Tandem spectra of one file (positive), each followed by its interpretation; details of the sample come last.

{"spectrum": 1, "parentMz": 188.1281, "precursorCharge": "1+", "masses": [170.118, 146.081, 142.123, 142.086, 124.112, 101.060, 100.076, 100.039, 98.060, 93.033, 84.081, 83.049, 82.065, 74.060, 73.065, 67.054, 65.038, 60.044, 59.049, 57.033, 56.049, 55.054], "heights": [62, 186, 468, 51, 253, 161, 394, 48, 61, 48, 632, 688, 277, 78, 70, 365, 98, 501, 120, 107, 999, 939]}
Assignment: Composition C9H18NO3+; not identified further. RT = 1.0 min.
Peak assignments: 55.054 = C4H7+ (C5H11NO3 lost); 56.049 = C3H6N+ (C6H12O3 lost); 57.033 = C3H5O+ (C6H13NO2 lost); 59.049 = C3H7O+ (C6H11NO2 lost); 60.044 = C2H6NO+ (C7H12O2 lost); 65.038 = C5H5+ (C4H13NO3 lost); 67.054 = C5H7+ (C4H11NO3 lost); 73.065 = C4H9O+ (C5H9NO2 lost); 74.060 = C3H8NO+ (C6H10O2 lost); 82.065 = C5H8N+ (C4H10O3 lost); 83.049 = C5H7O+ (C4H11NO2 lost); 84.081 = C5H10N+ (C4H8O3 lost); 93.033 = C6H5O+ (C3H13NO2 lost); 98.060 = C5H8NO+ (C4H10O2 lost); 100.039 = C4H6NO2+ (C5H12O lost); 100.076 = C5H10NO+ (C4H8O2 lost); 101.060 = C5H9O2+ (C4H9NO lost); 124.112 = C8H14N+ (CH2O2 + H2O lost); 142.086 = C7H12NO2+ (C2H6O lost); 142.123 = C8H16NO+ (CH2O2 lost); 146.081 = C6H12NO3+ (C3H6 lost); 170.118 = C9H16NO2+ (H2O lost)

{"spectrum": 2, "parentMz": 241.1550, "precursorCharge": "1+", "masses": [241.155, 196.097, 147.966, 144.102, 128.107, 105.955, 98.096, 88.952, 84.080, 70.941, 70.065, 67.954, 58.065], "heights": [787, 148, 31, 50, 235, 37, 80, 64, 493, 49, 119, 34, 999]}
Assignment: Composition C12H21N2O3+; not identified further. Likely class: Carboxylic acids and derivatives. RT = 1.0 min.
Structure candidates, most likely first: N,N-dimethyl-prolyl-proline, C[N+]1(C)CCCC1C(=O)N1CCCC1C(=O)O as [M]+ (0.30); CN(C)CCC=CC(=O)N1CCCC1C(=O)O as [M+H]+ (in silico) (0.03); other (0.67)
Peak assignments: 58.065 = C3H8N+ (C9H13NO3 lost); 70.065 = C4H8N+ (C8H13NO3 lost); 84.080 = C5H10N+ (C7H11NO3 lost); 98.096 = C6H12N+ (C6H9NO3 lost); 128.107 = C7H14NO+ (C5H7NO2 lost); 144.102 = C7H14NO2+ (C5H7NO lost); 196.097 = C10H14NO3+ (C2H7N lost); 241.155 = precursor

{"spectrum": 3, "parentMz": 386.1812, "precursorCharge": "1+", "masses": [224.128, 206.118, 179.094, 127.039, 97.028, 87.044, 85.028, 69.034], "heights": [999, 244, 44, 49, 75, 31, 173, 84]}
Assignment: Composition C18H28NO8+; not identified further. RT = 1.2 min.
Peak assignments: 69.034 = C4H5O+; 85.028 = C4H5O2+; 97.028 = C5H5O2+; 127.039 = C6H7O3+; 206.118 = C12H16NO2+ (C6H12O6 lost); 224.128 = C12H18NO3+ (C6H10O5 lost)

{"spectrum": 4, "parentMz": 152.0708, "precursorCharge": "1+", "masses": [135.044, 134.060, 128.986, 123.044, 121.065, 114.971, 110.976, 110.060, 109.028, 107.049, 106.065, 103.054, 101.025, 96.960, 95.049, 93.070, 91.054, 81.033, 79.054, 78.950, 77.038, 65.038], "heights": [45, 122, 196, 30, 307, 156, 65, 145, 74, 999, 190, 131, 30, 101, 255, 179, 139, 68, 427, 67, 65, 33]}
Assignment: Composition C8H10NO2+; not identified further. Likely class: Phenols. RT = 1.3 min.
Peak assignments: 77.038 = C6H5+ (C2H5NO2 lost); 79.054 = C6H7+ (C2H3NO2 lost); 81.033 = C5H5O+ (C3H5NO lost); 91.054 = C7H7+ (CH3NO2 lost); 93.070 = C7H9+ (CHNO2 lost); 95.049 = C6H7O+ (C2H3NO lost); 106.065 = C7H8N+ (CH2O2 lost); 107.049 = C7H7O+ (CH3NO lost); 109.028 = C6H5O2+ (C2H5N lost); 110.060 = C6H8NO+ (C2H2O lost); 134.060 = C8H8NO+ (H2O lost); 135.044 = C8H7O2+ (NH3 lost)

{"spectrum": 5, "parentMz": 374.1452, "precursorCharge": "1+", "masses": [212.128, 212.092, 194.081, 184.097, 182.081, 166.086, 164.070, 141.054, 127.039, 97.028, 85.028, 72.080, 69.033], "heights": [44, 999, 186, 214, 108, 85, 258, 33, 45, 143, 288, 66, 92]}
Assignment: Composition C16H24NO9+; not identified further. RT = 1.2 min.
Peak assignments: 69.033 = C4H5O+; 72.080 = C4H10N+; 85.028 = C4H5O2+; 97.028 = C5H5O2+; 127.039 = C6H7O3+; 164.070 = C9H10NO2+; 166.086 = C9H12NO2+; 182.081 = C9H12NO3+ (C7H12O6 lost); 184.097 = C9H14NO3+ (C7H10O6 lost); 194.081 = C10H12NO3+ (C6H12O6 lost); 212.092 = C10H14NO4+ (C6H10O5 lost); 212.128 = C11H18NO3+ (C5H6O6 lost)

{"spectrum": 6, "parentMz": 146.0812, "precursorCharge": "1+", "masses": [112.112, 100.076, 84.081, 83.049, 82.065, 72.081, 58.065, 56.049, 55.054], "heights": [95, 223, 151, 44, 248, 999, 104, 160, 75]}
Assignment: Composition C6H12NO3+; not identified further. RT = 1.0 min.
Peak assignments: 55.054 = C4H7+ (C2H5NO3 lost); 56.049 = C3H6N+ (C3H6O3 lost); 58.065 = C3H8N+ (C3H4O3 lost); 72.081 = C4H10N+ (C2H2O3 lost); 82.065 = C5H8N+ (CH2O2 + H2O lost); 83.049 = C5H7O+ (CH5NO2 lost); 84.081 = C5H10N+ (CH2O3 lost); 100.076 = C5H10NO+ (CH2O2 lost)

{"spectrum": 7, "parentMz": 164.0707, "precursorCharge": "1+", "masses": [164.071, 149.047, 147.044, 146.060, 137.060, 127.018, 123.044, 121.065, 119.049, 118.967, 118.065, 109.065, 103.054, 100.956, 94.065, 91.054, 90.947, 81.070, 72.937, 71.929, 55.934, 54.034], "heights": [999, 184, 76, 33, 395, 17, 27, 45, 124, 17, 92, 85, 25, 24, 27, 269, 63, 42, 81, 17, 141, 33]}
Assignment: Composition C9H10NO2+; not identified further. RT = 1.2 min.
Peak assignments: 54.034 = C3H4N+ (C6H6O2 lost); 81.070 = C6H9+ (C3HNO2 lost); 91.054 = C7H7+ (C2H3NO2 lost); 94.065 = C6H8N+ (C3H2O2 lost); 103.054 = C8H7+ (CH3NO2 lost); 109.065 = C7H9O+ (C2HNO lost); 118.065 = C8H8N+ (CH2O2 lost); 119.049 = C8H7O+ (CH3NO lost); 121.065 = C8H9O+ (HNCO lost); 123.044 = C7H7O2+ (C2H3N lost); 137.060 = C8H9O2+ (HCN lost); 146.060 = C9H8NO+ (H2O lost); 147.044 = C9H7O2+ (NH3 lost); 149.047 = C8H7NO2+•; 164.071 = precursor

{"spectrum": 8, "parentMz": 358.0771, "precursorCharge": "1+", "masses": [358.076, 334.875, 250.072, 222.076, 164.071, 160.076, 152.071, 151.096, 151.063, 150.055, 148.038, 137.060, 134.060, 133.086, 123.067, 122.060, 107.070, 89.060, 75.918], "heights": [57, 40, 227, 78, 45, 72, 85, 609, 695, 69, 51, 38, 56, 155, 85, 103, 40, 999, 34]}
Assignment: Formula only (level 4): ion C14H16NO10+; adduct uncertain. RT = 1.3 min.
Peak assignments: 89.060 = C4H9O2+; 122.060 = C7H8NO+; 134.060 = C8H8NO+; 148.038 = C8H6NO2+; 150.055 = C8H8NO2+; 151.063 = C8H9NO2+•; 152.071 = C8H10NO2+; 160.076 = C10H10NO+ (C4H6O9 lost); 164.071 = C9H10NO2+ (C5H6O8 lost); 222.076 = C11H12NO4+ (C3H4O6 lost); 358.076 = precursor

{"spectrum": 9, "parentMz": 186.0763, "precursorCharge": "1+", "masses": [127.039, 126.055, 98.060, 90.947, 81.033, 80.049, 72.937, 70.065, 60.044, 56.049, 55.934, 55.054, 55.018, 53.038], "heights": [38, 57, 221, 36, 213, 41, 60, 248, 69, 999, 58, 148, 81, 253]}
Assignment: Composition C8H12NO4+; not identified further. RT = 1.2 min.
Structure candidates for C8H13NO5 [M+H-H2O]+, most likely first: N2-Acetyl-aminoadipate, CC(=O)NC(CCCC(=O)O)C(=O)O (0.15); other (0.85)
Peak assignments: 53.038 = C4H5+ (C4H7NO4 lost); 55.018 = C3H3O+ (C5H9NO3 lost); 55.054 = C4H7+ (C4H5NO4 lost); 56.049 = C3H6N+ (C5H6O4 lost); 60.044 = C2H6NO+ (C6H6O3 lost); 70.065 = C4H8N+ (C4H4O4 lost); 80.049 = C5H6N+ (C3H6O4 lost); 81.033 = C5H5O+ (C3H7NO3 lost); 98.060 = C5H8NO+ (C3H4O3 lost); 126.055 = C6H8NO2+ (C2H4O2 lost)

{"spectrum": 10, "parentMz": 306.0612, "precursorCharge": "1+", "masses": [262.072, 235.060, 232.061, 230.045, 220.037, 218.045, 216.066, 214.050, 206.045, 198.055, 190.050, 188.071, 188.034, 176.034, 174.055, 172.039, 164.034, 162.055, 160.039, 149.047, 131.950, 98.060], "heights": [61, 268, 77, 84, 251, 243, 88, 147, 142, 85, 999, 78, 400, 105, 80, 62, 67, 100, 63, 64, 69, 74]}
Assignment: Ion formula probably C14H12NO7+. RT = 1.3 min.
Peak assignments: 160.039 = C9H6NO2+ (C5H6O5 lost); 162.055 = C9H8NO2+ (C5H4O5 lost); 164.034 = C8H6NO3+ (C6H6O4 lost); 172.039 = C10H6NO2+ (C4H6O5 lost); 174.055 = C10H8NO2+ (C4H4O5 lost); 176.034 = C9H6NO3+ (C5H6O4 lost); 188.034 = C10H6NO3+ (C4H6O4 lost); 188.071 = C11H10NO2+ (C3H2O5 lost); 190.050 = C10H8NO3+ (C4H4O4 lost); 198.055 = C12H8NO2+ (C2H4O5 lost); 206.045 = C10H8NO4+ (C4H4O3 lost); 214.050 = C12H8NO3+ (C2H4O4 lost); 216.066 = C12H10NO3+ (C2H2O4 lost); 218.045 = C11H8NO4+ (C3H4O3 lost); 220.037 = C11H8O5+•; 230.045 = C12H8NO4+ (C2H4O3 lost); 232.061 = C12H10NO4+ (C2H2O3 lost); 235.060 = C12H11O5+ (C2HNO2 lost)

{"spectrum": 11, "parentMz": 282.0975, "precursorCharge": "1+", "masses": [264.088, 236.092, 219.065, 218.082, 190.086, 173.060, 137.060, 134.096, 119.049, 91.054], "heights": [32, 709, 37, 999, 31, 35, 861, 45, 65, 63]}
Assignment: Likely formula C13H15NO6 ([M+H]+, ion C13H16NO6+). RT = 1.0 min.
Structure candidates for C13H15NO6 [M+H]+, most likely first: O=C(O)CCC(=NCCc1ccc(O)c(O)c1)C(=O)O (in silico) (0.09); O=C(O)C(Cc1ccc(O)c(O)c1)N1CC(O)CC1=O (0.08); O=C(CCC(=O)C(=O)O)NCCc1ccc(O)c(O)c1 (in silico) (0.04); C=CC1=C(C=CO)C(=O)N(C(CCC(=O)O)C(=O)O)C1 (0.03); other (0.76)
Peak assignments: 91.054 = C7H7+ (C6H9NO6 lost); 119.049 = C8H7O+ (C5H9NO5 lost); 134.096 = C9H12N+ (C4H4O6 lost); 137.060 = C8H9O2+ (C5H7NO4 lost); 218.082 = C12H12NO3+ (CH2O2 + H2O lost); 236.092 = C12H14NO4+ (CH2O2 lost)

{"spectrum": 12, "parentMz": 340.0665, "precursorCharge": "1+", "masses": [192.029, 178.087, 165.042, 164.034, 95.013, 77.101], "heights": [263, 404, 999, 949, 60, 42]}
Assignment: Ion formula probably C14H14NO9+. RT = 1.2 min.
Peak assignments: 95.013 = C5H3O2+; 164.034 = C8H6NO3+ (C6H8O6 lost); 165.042 = C8H7NO3+•; 178.087 = C10H12NO2+ (C4H2O7 lost); 192.029 = C9H6NO4+ (C5H8O5 lost)

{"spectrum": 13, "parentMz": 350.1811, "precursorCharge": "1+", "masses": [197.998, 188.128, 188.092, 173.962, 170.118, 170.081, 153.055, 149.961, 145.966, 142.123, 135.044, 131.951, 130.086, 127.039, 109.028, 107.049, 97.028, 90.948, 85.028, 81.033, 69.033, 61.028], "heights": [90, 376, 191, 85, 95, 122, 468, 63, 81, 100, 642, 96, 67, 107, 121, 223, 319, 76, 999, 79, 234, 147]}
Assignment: Composition C15H28NO8+; not identified further. RT = 1.0 min.
Peak assignments: 61.028 = C2H5O2+; 69.033 = C4H5O+; 81.033 = C5H5O+; 85.028 = C4H5O2+; 97.028 = C5H5O2+; 107.049 = C7H7O+; 109.028 = C6H5O2+; 127.039 = C6H7O3+; 130.086 = C6H12NO2+; 135.044 = C8H7O2+; 142.123 = C8H16NO+; 153.055 = C8H9O3+ (C7H19NO5 lost); 170.081 = C8H12NO3+ (C7H16O5 lost); 170.118 = C9H16NO2+ (C6H12O6 lost); 188.092 = C8H14NO4+ (C7H14O4 lost); 188.128 = C9H18NO3+ (C6H10O5 lost)

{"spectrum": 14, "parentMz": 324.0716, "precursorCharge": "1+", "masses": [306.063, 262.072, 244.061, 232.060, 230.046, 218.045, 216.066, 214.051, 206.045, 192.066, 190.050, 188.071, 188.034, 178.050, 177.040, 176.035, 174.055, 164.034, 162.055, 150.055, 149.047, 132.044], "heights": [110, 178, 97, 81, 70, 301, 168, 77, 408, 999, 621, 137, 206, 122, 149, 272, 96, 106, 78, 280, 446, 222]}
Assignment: Likely formula C14H13NO8 ([M+H]+, ion C14H14NO8+). RT = 1.3 min.
Peak assignments: 132.044 = C8H6NO+ (C6H8O7 lost); 149.047 = C8H7NO2+•; 150.055 = C8H8NO2+ (C6H6O6 lost); 162.055 = C9H8NO2+ (C5H6O6 lost); 164.034 = C8H6NO3+ (C6H8O5 lost); 174.055 = C10H8NO2+ (C4H6O6 lost); 176.035 = C9H6NO3+ (C5H8O5 lost); 178.050 = C9H8NO3+ (C5H6O5 lost); 188.034 = C10H6NO3+ (C4H8O5 lost); 188.071 = C11H10NO2+ (C3H4O6 lost); 190.050 = C10H8NO3+ (C4H6O5 lost); 192.066 = C10H10NO3+ (C4H4O5 lost); 206.045 = C10H8NO4+ (C4H6O4 lost); 214.051 = C12H8NO3+ (C2H6O5 lost); 216.066 = C12H10NO3+ (C2H4O5 lost); 218.045 = C11H8NO4+ (C3H6O4 lost); 232.060 = C12H10NO4+ (C2H4O4 lost)

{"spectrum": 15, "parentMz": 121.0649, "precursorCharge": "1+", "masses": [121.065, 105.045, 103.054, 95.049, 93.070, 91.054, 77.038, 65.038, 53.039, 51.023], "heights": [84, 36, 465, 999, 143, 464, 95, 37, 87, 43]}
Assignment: Composition C8H9O+; not identified further. Likely class: Benzene and substituted derivatives. RT = 1.1 min.
Peak assignments: 51.023 = C4H3+ (C4H6O lost); 53.039 = C4H5+ (C4H4O lost); 77.038 = C6H5+ (C2H4O lost); 91.054 = C7H7+ (CH2O lost); 93.070 = C7H9+ (CO lost); 95.049 = C6H7O+ (C2H2 lost); 103.054 = C8H7+ (H2O lost); 121.065 = precursor

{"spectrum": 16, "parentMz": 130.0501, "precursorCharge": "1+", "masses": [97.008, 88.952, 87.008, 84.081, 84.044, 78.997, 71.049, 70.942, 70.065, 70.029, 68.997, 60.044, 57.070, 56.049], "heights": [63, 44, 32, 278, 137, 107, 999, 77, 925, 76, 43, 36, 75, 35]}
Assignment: Composition C5H8NO3+; not identified further. RT = 1.1 min.
Peak assignments: 68.997 = C3HO2+ (C2H7NO lost); 70.029 = C3H4NO+ (C2H4O2 lost); 71.049 = C4H7O+ (CHNO2 lost); 84.044 = C4H6NO+ (CH2O2 lost)

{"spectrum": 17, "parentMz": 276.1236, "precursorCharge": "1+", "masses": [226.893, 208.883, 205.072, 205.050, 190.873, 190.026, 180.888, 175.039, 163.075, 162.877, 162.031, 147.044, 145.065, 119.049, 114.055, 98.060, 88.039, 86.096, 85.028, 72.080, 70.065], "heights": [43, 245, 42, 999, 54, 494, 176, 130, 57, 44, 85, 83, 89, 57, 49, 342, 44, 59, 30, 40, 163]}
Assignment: Likely formula C15H17NO4 ([M+H]+, ion C15H18NO4+). RT = 1.3 min.
Structure candidates for C15H17NO4 [M+H]+, most likely first: COc1cc2c(cc1C=CC(=O)N1CCCC1)OCO2 (0.22); COc1cc(C=CC(=O)N2CCCC2)cc2c1OCO2 (0.05); other (0.73)
Peak assignments: 70.065 = C4H8N+; 72.080 = C4H10N+; 86.096 = C5H12N+ (C10H6O4 lost); 88.039 = C3H6NO2+ (C12H12O2 lost); 98.060 = C5H8NO+ (C10H10O3 lost); 114.055 = C5H8NO2+ (C10H10O2 lost); 119.049 = C8H7O+ (C7H11NO3 lost); 145.065 = C10H9O+ (C5H9NO3 lost); 147.044 = C9H7O2+ (C6H11NO2 lost); 163.075 = C10H11O2+ (C5H7NO2 lost); 175.039 = C10H7O3+ (C5H11NO lost); 190.026 = C10H6O4+•; 205.050 = C11H9O4+ (C4H9N lost)

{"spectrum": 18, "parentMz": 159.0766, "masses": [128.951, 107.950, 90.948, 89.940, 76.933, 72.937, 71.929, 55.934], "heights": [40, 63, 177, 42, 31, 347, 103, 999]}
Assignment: No confident match or formula. RT = 1.3 min

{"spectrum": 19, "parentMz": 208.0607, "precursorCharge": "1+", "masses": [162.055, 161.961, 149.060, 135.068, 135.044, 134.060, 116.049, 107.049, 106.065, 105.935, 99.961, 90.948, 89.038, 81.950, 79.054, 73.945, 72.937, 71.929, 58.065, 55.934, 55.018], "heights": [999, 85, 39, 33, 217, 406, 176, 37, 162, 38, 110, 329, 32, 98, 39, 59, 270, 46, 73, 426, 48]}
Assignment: Composition C10H10NO4+; not identified further. RT = 1.2 min.
Structure candidates for C10H9NO4 [M+H]+, most likely first: JS-1, O=C(O)C1Cc2cc(O)c(O)cc2C=N1 (0.13); 6,8-dihydroxy-3,4-dihydroisoquinoline-3-carboxylic acid, O=C(O)C1Cc2cc(O)cc(O)c2C=N1 (0.10); O=C(O)C1=CC2=C(C=C(O)C(=O)C2)CN1 (0.04); other (0.73)
Peak assignments: 55.018 = C3H3O+ (C7H7NO3 lost); 106.065 = C7H8N+ (C3H2O4 lost); 116.049 = C8H6N+ (C2H4O4 lost); 134.060 = C8H8NO+ (C2H2O3 lost); 135.044 = C8H7O2+ (C2H3NO2 lost); 162.055 = C9H8NO2+ (CH2O2 lost)

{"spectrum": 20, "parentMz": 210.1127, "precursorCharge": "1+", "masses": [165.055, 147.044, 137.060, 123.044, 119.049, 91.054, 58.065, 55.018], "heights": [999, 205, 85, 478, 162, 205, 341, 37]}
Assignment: Likely formula C11H15NO3 ([M+H]+, ion C11H16NO3+). RT = 1.2 min.
Peak assignments: 58.065 = C3H8N+ (C8H8O3 lost); 91.054 = C7H7+ (C4H9NO3 lost); 119.049 = C8H7O+ (C3H9NO2 lost); 123.044 = C7H7O2+ (C4H9NO lost); 137.060 = C8H9O2+ (C3H7NO lost); 147.044 = C9H7O2+ (C2H9NO lost); 165.055 = C9H9O3+ (C2H7N lost)

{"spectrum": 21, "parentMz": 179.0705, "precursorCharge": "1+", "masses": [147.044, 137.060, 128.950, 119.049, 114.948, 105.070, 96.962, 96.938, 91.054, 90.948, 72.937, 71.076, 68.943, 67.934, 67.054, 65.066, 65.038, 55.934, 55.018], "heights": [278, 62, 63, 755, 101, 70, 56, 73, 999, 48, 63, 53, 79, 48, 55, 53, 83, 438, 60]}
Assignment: Composition C10H11O3+; not identified further. RT = 1.3 min.
Structure candidates for C10H10O3 [M+H]+, most likely first: Coniferyl aldehyde, COc1cc(C=CC=O)ccc1O (0.06); CC=CC1=CC(=O)C(OC)=CC1=O (in silico) (0.05); other (0.89)
Peak assignments: 55.018 = C3H3O+ (C7H8O2 lost); 65.038 = C5H5+ (C5H6O3 lost); 67.054 = C5H7+ (C5H4O3 lost); 91.054 = C7H7+ (C3H4O3 lost); 105.070 = C8H9+ (C2H2O3 lost); 119.049 = C8H7O+ (C2H4O2 lost); 137.060 = C8H9O2+ (C2H2O lost); 147.044 = C9H7O2+ (CH4O lost)

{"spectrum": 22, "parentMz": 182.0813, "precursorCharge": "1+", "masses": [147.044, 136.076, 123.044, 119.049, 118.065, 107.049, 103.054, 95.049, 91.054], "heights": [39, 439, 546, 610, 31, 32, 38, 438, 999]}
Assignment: [M+H]+, C9H11NO3, NC(Cc1ccc(O)cc1)C(=O)O, Tyrosine [level 2]. Compound class: Organic acids and derivatives / Carboxylic acids and derivatives. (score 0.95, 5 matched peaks). RT = 1.0 min.
Peak assignments: 91.054 = C7H7+ benzyl/tropylium; 95.049 = C6H7O+ from *c1ccc(O)cc1; 119.049 = C8H7O+ (CH5NO2 lost); 123.044 = C7H7O2+ (C2H5NO lost); 136.076 = C8H10NO+ tyrosine immonium

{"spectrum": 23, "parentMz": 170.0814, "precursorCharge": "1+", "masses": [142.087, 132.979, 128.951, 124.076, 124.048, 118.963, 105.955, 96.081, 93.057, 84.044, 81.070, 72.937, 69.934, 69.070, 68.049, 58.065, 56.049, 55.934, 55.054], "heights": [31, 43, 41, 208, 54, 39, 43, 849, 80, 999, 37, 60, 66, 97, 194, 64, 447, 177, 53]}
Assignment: Composition C8H12NO3+; not identified further. RT = 1.3 min.
Structure candidates for C8H11NO3 [M+H]+, most likely first: prop-2-enyl (2S)-5-oxopyrrolidine-2-carboxylate, C=CCOC(=O)C1CCC(=O)N1 (0.10); 1-cyclopropyl-5-oxopyrrolidine-2-carboxylic acid, O=C(O)C1CCC(=O)N1C1CC1 (0.08); other (0.82)
Peak assignments: 55.054 = C4H7+ (C4H5NO3 lost); 56.049 = C3H6N+ (C5H6O3 lost); 58.065 = C3H8N+ (C5H4O3 lost); 68.049 = C4H6N+ (C4H6O3 lost); 69.070 = C5H9+ (C3H3NO3 lost); 84.044 = C4H6NO+ (C4H6O2 lost); 96.081 = C6H10N+ (C2H2O3 lost); 124.076 = C7H10NO+ (CH2O2 lost)

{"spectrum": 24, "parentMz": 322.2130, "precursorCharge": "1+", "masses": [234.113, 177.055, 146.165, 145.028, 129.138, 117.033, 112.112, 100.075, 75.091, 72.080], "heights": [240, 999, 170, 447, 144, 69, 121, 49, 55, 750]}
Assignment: Likely formula C17H27N3O3 ([M+H]+, ion C17H28N3O3+). RT = 1.2 min.
Structure candidates for C17H27N3O3 [M+H]+, most likely first: COc1cc(C=CC(=O)NCCCNCCCCN)ccc1O (in silico) (0.18); COc1cc(C=CC(=O)NCCCCNCCCN)ccc1O (0.16); other (0.66)
Peak assignments: 72.080 = C4H10N+; 75.091 = C3H11N2+; 100.075 = C5H10NO+; 112.112 = C7H14N+; 117.033 = C8H5O+; 129.138 = C7H17N2+ (C10H11NO3 lost); 145.028 = C9H5O2+ (C8H23N3O lost); 146.165 = C7H20N3+ (C10H8O3 lost); 177.055 = C10H9O3+ (C7H19N3 lost); 234.113 = C13H16NO3+ (C4H12N2 lost)

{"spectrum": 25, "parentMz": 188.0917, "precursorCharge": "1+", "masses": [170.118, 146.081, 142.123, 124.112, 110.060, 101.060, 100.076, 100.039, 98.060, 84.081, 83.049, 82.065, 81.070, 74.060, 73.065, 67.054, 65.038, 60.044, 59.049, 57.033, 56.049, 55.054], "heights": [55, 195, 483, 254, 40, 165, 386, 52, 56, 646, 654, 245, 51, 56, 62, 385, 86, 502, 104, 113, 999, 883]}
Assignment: Composition C8H14NO4+; not identified further. RT = 1.0 min.
Peak assignments: 55.054 = C4H7+ (C4H7NO4 lost); 56.049 = C3H6N+ (C5H8O4 lost); 57.033 = C3H5O+ (C5H9NO3 lost); 59.049 = C3H7O+ (C5H7NO3 lost); 60.044 = C2H6NO+ (C6H8O3 lost); 65.038 = C5H5+ (C3H9NO4 lost); 67.054 = C5H7+ (C3H7NO4 lost); 73.065 = C4H9O+ (C4H5NO3 lost); 74.060 = C3H8NO+ (C5H6O3 lost); 81.070 = C6H9+ (C2H5NO4 lost); 82.065 = C5H8N+ (C3H6O4 lost); 83.049 = C5H7O+ (C3H7NO3 lost); 84.081 = C5H10N+ (C3H4O4 lost); 98.060 = C5H8NO+ (C3H6O3 lost); 100.039 = C4H6NO2+ (C4H8O2 lost); 100.076 = C5H10NO+ (C3H4O3 lost); 101.060 = C5H9O2+ (C3H5NO2 lost); 110.060 = C6H8NO+ (C2H6O3 lost); 146.081 = C6H12NO3+ (C2H2O lost)

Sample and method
Organism or sample type: Piper
Mass spectrometer: Orbitrap ID-X
Preparation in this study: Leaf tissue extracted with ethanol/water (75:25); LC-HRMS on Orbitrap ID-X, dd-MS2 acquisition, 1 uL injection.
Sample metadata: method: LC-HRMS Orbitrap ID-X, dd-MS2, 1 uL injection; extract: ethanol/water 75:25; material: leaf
Data set: Piper Plants LC-HRMS Screening
